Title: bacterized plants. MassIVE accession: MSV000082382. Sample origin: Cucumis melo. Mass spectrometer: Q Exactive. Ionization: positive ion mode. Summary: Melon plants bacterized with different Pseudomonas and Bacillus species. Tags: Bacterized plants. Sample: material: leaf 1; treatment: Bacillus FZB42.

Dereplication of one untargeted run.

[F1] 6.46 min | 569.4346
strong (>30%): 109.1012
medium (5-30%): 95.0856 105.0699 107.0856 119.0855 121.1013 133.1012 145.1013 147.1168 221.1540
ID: Ion formula C40H57O2+; adduct and structure open. Class: Prenol lipids. Estimated probability 1.00.
Fragment ions: 95.0856 C7H11+; 105.0699 C8H9+; 107.0856 C8H11+; 109.1012 C8H13+; 119.0855 C9H11+; 121.1013 C9H13+; 133.1012 C10H13+; 145.1013 C11H13+; 147.1168 C11H15+; 221.1540 C14H21O2+

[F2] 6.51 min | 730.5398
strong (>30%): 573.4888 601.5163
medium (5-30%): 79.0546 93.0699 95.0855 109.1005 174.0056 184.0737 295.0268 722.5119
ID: Ion formula C40H77NO8P+; adduct and structure open. Class: Glycerophospholipids. Estimated probability 0.91.
Fragment ions: 79.0546 C6H7+; 93.0699 C7H9+; 95.0855 C7H11+; 109.1005 C8H13+; 184.0737 C5H15NO4P+; 573.4888 C37H65O4+ loss of C3H12NO4P

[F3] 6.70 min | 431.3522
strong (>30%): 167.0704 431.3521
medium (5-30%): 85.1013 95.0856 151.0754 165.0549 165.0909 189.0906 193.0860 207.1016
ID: Ion formula C28H47O3+; adduct and structure open. Class: Prenol lipids. Estimated probability 0.99.
Fragment ions: 85.1013 C6H13+; 95.0856 C7H11+; 151.0754 C9H11O2+; 165.0549 C9H9O3+; 165.0909 C10H13O2+; 167.0704 C9H11O3+; 189.0906 C12H13O2+; 193.0860 C11H13O3+; 207.1016 C12H15O3+; 431.3521 C28H47O3+ (precursor)

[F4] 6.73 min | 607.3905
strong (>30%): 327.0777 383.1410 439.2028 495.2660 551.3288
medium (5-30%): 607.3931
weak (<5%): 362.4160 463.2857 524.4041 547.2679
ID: Ion C38H56O4P+, likely [M+H]+ of C38H55O4P; structure open. Class: Organic phosphoric acids and derivatives. Estimated probability 0.96.
Fragment ions: 327.0777 C18H16O4P+; 383.1410 C22H24O4P+; 439.2028 C26H32O4P+ loss of C12H24; 495.2660 C30H40O4P+ loss of C8H16; 551.3288 C34H48O4P+ loss of C4H8; 607.3931 C38H56O4P+ (precursor)
Structure candidates for C38H55O4P [M+H]+, most likely first: 0.15 CC(C)(C)c1ccc(OP(=O)(Oc2ccc(C(C)(C)C)cc2C(C)(C)C)Oc2ccc(C(C)(C)C)cc2C(C)(C)C)cc1 (in silico); 0.14 (2-tert-butylphenyl) bis(2,4-ditert-butylphenyl) phosphate, CC(C)(C)c1ccc(OP(=O)(Oc2ccccc2C(C)(C)C)Oc2ccc(C(C)(C)C)cc2C(C)(C)C)c(C(C)(C)C)c1; 0.71 something else

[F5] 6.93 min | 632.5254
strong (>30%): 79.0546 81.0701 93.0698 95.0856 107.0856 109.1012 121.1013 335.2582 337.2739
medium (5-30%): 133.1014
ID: Level 3: DG 18:2_18:3 | C39H66O5 | [M+NH4]+.
Fragment ions: 79.0546 C6H7+; 81.0701 C6H9+; 93.0698 C7H9+; 95.0856 C7H11+; 107.0856 C8H11+; 109.1012 C8H13+; 121.1013 C9H13+; 133.1014 C10H13+; 335.2582 C21H35O3+; 337.2739 C21H37O3+

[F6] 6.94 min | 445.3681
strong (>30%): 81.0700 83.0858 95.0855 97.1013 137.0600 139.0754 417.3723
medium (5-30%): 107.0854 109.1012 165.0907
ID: Ion formula C29H49O3+; adduct and structure open. Estimated probability 0.98.
Fragment ions: 81.0700 C6H9+; 83.0858 C6H11+; 95.0855 C7H11+; 97.1013 C7H13+; 107.0854 C8H11+; 109.1012 C8H13+; 137.0600 C8H9O2+; 139.0754 C8H11O2+; 165.0907 C10H13O2+; 417.3723 C28H49O2+ loss of CO

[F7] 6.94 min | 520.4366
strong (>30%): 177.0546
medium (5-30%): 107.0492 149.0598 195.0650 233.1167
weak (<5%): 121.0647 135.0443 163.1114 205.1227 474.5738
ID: Ion C32H58NO4+, likely [M+NH4]+ of C32H54O4; structure open. Estimated probability 0.93.
Fragment ions: 107.0492 C7H7O+; 121.0647 C8H9O+; 149.0598 C9H9O2+; 177.0546 C10H9O3+; 195.0650 C10H11O4+; 233.1167 C14H17O3+

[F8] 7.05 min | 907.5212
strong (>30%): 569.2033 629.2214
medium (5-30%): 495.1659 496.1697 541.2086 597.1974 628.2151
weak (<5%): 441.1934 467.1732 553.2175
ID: Unknown.

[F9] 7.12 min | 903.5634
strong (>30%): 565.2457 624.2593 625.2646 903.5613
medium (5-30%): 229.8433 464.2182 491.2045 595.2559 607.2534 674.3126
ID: No annotation.

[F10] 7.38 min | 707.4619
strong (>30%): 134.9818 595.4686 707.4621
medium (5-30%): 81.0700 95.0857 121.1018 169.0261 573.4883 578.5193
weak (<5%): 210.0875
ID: Ion C38H69NaO8P+, likely [M+Na]+ of C38H69O8P; structure open. Class: Glycerophospholipids. Estimated probability 0.93.
Fragment ions: 81.0700 C6H9+; 95.0857 C7H11+; 121.1018 C9H13+; 134.9818 CH5NaO4P+; 573.4883 C37H65O4+ loss of CH4NaO4P; 707.4621 C38H69NaO8P+ (precursor)
Structure candidates for C38H69O8P [M+Na]+, most likely first: 0.30 CCC=CCC=CCC=CCCCCCCCC(=O)OC(COC(=O)CCCCCCCCCCCCCCC)COP(=O)(O)OC; 0.04 CCC=CCC=CCC=CCCCCCCCC(=O)OCC(COP(=O)(O)OC)OC(=O)CCCCCCCCCCCCCCC (in silico); 0.03 CCCCC=CCC=CCCCCCCCC(=O)OC(COC(=O)CCCCCCCC=CCCCCCCC)COP(=O)(O)OC; 0.63 something else

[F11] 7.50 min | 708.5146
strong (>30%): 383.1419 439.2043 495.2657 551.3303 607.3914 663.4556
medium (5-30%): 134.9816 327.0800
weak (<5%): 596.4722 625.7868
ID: Unassigned.

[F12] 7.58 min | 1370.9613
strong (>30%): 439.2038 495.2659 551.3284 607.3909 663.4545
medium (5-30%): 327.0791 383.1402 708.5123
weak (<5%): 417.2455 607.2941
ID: Unknown.

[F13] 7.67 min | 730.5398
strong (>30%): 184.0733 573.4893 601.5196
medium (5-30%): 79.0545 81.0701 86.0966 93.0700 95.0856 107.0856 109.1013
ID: Ion formula C40H77NO8P+; adduct and structure open. Class: Glycerophospholipids. Estimated probability 0.95.
Fragment ions: 79.0545 C6H7+; 81.0701 C6H9+; 86.0966 C5H12N+; 93.0700 C7H9+; 95.0856 C7H11+; 107.0856 C8H11+; 109.1013 C8H13+; 184.0733 C5H15NO4P+; 573.4893 C37H65O4+ loss of C3H12NO4P; 601.5196 C39H69O4+ loss of CH8NO4P

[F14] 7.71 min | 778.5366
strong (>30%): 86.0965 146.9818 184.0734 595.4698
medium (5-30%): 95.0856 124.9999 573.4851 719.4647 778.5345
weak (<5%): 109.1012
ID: Ion formula C42H78NNaO8P+; adduct and structure open. Class: Glycerophospholipids. Estimated probability 0.97.
Fragment ions: 86.0965 C5H12N+; 95.0856 C7H11+; 109.1012 C8H13+; 146.9818 C2H5NaO4P+; 573.4851 C35H66NaO4+; 719.4647 C39H69NaO8P+ loss of C3H9N; 778.5345 C42H78NNaO8P+ (precursor)
